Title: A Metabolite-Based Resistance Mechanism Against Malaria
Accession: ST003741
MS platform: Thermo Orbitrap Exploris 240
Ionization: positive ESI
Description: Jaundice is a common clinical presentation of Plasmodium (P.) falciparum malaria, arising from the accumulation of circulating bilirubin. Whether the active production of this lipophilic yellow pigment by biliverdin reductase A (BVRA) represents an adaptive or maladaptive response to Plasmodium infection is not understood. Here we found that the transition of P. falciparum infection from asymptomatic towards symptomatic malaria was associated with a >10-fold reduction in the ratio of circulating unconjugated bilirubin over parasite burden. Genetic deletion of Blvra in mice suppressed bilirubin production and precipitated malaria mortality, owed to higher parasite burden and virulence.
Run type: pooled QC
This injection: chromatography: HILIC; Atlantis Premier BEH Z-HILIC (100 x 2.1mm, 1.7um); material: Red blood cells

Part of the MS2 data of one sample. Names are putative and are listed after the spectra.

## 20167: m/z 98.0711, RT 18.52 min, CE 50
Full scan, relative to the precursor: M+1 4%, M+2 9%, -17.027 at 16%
42.0337 : 3% (C2H4N+ (loss of C2H4N2))
54.0338 : 2% (C3H4N+ (loss of CH4N2))
57.0447 : 20% (C2H5N2+ (loss of C2H3N))
71.0603 : 2% (C3H7N2+ (loss of HCN))
81.0446 : 21% (C4H5N2+ (loss of NH3))
98.0712 : 100% (C4H8N3+ (precursor))
## 20168: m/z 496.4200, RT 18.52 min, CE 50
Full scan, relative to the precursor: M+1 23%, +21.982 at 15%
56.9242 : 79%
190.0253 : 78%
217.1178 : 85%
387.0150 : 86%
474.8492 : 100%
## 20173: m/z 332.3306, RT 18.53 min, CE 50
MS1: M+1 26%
58.0650 : 38% (C3H8N+)
91.0541 : 100% (C7H7+)
240.2681 : 26% (C16H34N+ (loss of C7H8))
332.3307 : 54% (C23H42N+ (precursor))
## 20181: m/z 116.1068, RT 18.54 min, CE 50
69.0352 : 15%
70.0651 : 100% (C4H8N+ (loss of C2H6O))
72.0808 : 24% (C4H10N+ (loss of C2H4O))
98.0963 : 24% (C6H12N+ (loss of H2O))
112.0245 : 17%
116.1071 : 38% (C6H14NO+ (precursor))
## 20198: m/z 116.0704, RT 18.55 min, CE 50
70.0652 : 100% (C4H8N+ pyrrolinium (proline/pyrrolidine immonium))
72.0808 : 23% (C4H10N+ (loss of CO2))
73.0840 : 14%
98.0965 : 26%
116.0710 : 18% (C5H10NO2+ (precursor))
## 20207: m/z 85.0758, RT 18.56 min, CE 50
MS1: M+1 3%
42.0339 : 45% (C2H4N+ (loss of C2H5N))
44.0494 : 100% (C2H6N+ (loss of C2H3N))
49.9457 : 12%
55.0074 : 12%
85.0762 : 23% (C4H9N2+ (precursor))
## 20214: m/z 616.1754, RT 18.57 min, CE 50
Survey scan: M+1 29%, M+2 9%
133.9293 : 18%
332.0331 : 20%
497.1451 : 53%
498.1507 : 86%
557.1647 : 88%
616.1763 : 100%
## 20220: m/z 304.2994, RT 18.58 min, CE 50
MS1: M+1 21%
58.0650 : 32% (C3H8N+)
91.0541 : 100% (C7H7+)
212.2377 : 23% (C14H30N+ (loss of C7H8))
304.2994 : 75% (C21H38N+ (precursor))
## 20221: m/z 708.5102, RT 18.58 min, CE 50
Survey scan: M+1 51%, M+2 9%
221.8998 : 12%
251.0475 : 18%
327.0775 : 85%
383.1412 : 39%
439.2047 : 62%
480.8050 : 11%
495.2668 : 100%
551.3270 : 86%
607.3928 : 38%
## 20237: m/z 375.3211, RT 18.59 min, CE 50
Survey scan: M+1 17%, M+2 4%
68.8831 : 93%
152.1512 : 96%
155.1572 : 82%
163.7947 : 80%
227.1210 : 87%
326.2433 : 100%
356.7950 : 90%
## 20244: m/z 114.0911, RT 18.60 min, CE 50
43.0178 : 8% (C2H3O+ (loss of C4H9N))
44.0494 : 100% (C2H6N+ (loss of C4H6O))
72.0809 : 19% (C4H10N+ (loss of C2H2O))
86.0601 : 8% (C4H8NO+ (loss of C2H4))
86.0712 : 8%
86.0972 : 5% (C5H12N+ (loss of CO))
114.0914 : 21% (C6H12NO+ (precursor))
## 20253: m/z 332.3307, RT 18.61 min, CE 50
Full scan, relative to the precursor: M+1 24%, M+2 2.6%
58.0650 : 41% (C3H8N+)
91.0541 : 100% (C7H7+)
240.2684 : 25% (C16H34N+ (loss of C7H8))
332.3310 : 76% (C23H42N+ (precursor))
## 20264: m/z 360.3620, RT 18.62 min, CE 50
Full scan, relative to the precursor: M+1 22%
58.0650 : 57% (C3H8N+)
91.0543 : 100% (C7H7+)
140.1419 : 37%
158.9637 : 40%
244.9820 : 39%
360.3663 : 47% (C25H46N+ (precursor))
## 20280: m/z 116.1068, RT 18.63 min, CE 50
70.0653 : 100% (C4H8N+ (loss of C2H6O))
72.0807 : 48% (C4H10N+ (loss of C2H4O))
78.0283 : 25%
89.8612 : 22%
98.0963 : 53% (C6H12N+ (loss of H2O))
116.1069 : 34% (C6H14NO+ (precursor))
## 20284: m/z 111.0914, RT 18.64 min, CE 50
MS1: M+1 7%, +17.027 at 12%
42.0338 : 2% (C2H4N+ (loss of C4H7N))
70.0651 : 18% (C4H8N+ (loss of C2H3N))
93.9143 : 2%
95.0376 : 2%
111.0915 : 100% (C6H11N2+ (precursor))
## 20300: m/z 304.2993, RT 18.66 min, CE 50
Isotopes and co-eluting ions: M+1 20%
58.0650 : 31% (C3H8N+)
91.0541 : 100% (C7H7+)
212.2372 : 23% (C14H30N+ (loss of C7H8))
304.2998 : 77% (C21H38N+ (precursor))
## 20305: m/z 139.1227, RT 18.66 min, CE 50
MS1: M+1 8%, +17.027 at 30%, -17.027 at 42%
92.1103 : 10%
98.0965 : 8% (C6H12N+ (loss of C2H3N))
111.0913 : 12% (C6H11N2+ (loss of C2H4))
136.9331 : 9%
139.1231 : 100% (C8H15N2+ (precursor))
## 20309: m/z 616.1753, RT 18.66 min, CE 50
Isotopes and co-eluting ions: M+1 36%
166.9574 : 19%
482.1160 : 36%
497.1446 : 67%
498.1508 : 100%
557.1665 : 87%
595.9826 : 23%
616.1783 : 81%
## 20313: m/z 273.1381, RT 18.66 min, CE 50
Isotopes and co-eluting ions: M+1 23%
126.9338 : 45%
167.0729 : 100% (C12H9N+•)
180.0803 : 66% (C13H10N+ (loss of C6H7N))
273.1364 : 47% (C19H17N2+ (precursor))
## 20319: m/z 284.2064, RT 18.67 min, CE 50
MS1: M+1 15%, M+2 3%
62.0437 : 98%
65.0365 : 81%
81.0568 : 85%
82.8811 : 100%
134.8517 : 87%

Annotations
20167 (98.0711): Ion formula C4H8N3+; adduct and structure open.
20168 (496.4200): No confident match or formula.
20173 (332.3306): Ion formula C23H42N+; adduct and structure open. Likely class: Benzene and substituted derivatives.
20181 (116.1068): Ion formula C6H14NO+; adduct and structure open.
20198 (116.0704): [M+H]+ of C5H9NO2: Proline, O=C(O)C1CCCN1. Likely class: Carboxylic acids and derivatives.
Structure candidates for C5H9NO2 [M+H]+, most likely first: Proline, O=C(O)C1CCCN1 0.93; something else 0.07
20207 (85.0758): Ion formula C4H9N2+; adduct and structure open.
20214 (616.1754): No confident match or formula.
20220 (304.2994): Benzododecinium, CCCCCCCCCCCC[N+](C)(C)Cc1ccccc1 or a close isomer (C21H38N, [M]+). Likely class: Benzene and substituted derivatives.
Structure candidates for C21H38N [M]+, most likely first: Benzododecinium, CCCCCCCCCCCC[N+](C)(C)Cc1ccccc1 0.97; something else 0.03
20221 (708.5102): Unassigned.
20237 (375.3211): Unassigned.
20244 (114.0911): Ion formula C6H12NO+; adduct and structure open.
20253 (332.3307): Ion formula C23H42N+; adduct and structure open. Likely class: Benzene and substituted derivatives.
20264 (360.3620): Ion formula C25H46N+; adduct and structure open. Likely class: Benzene and substituted derivatives.
20280 (116.1068): Ion formula C6H14NO+; adduct and structure open.
20284 (111.0914): Ion formula C6H11N2+; adduct and structure open.
20300 (304.2993): Ion formula C21H38N+; adduct and structure open. Likely class: Benzene and substituted derivatives.
20305 (139.1227): Ion formula C8H15N2+; adduct and structure open.
20309 (616.1753): Not annotated.
20313 (273.1381): Ion formula C19H17N2+; adduct and structure open.
Structure candidates for C19H16N2 [M+H]+, most likely first: N,N'-diphenylbenzenecarboximidamide, c1ccc(N=C(Nc2ccccc2)c2ccccc2)cc1 0.28; N-(benzhydrylideneamino)aniline, c1ccc(NN=C(c2ccccc2)c2ccccc2)cc1 0.04; something else 0.68
20319 (284.2064): No annotation.
